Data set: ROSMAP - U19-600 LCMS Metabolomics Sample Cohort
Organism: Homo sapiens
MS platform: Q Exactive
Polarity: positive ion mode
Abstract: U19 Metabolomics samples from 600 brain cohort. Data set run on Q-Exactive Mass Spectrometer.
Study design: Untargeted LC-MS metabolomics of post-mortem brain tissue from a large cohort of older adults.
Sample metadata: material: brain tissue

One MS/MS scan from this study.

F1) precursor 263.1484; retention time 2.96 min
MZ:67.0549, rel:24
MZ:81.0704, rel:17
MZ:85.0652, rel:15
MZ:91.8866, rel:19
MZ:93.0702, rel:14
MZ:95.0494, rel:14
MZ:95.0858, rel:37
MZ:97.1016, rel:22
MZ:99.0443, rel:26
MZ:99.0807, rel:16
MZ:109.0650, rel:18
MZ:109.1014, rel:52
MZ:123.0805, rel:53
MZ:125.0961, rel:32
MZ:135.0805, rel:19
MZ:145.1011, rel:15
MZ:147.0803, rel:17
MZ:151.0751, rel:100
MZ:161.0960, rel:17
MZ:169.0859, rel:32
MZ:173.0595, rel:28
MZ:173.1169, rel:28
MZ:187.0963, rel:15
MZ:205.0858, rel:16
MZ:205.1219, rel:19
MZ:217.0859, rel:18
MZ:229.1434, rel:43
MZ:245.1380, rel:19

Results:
F1 (263.1484): Ion C12H23O6+, likely [M+H]+ of C12H22O6; structure open.
Peak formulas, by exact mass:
- m/z 245.1380 C12H21O5+ (loss of H2O)
- m/z 187.0963 C9H15O4+ (loss of C3H8O2)
- m/z 173.1169 C9H17O3+ (loss of C3H6O3)
- m/z 169.0859 C9H13O3+ (loss of C3H10O3)
- m/z 161.0960 C11H13O+
- m/z 151.0751 C9H11O2+
- m/z 147.0803 C10H11O+
- m/z 145.1011 C11H13+
- m/z 135.0805 C9H11O+
- m/z 125.0961 C8H13O+
- m/z 123.0805 C8H11O+
- m/z 109.1014 C8H13+
- m/z 109.0650 C7H9O+
- m/z 99.0807 C6H11O+
- m/z 99.0443 C5H7O2+
- m/z 97.1016 C7H13+
- m/z 95.0858 C7H11+
- m/z 95.0494 C6H7O+
- m/z 93.0702 C7H9+
- m/z 85.0652 C5H9O+
- m/z 81.0704 C6H9+
- m/z 67.0549 C5H7+
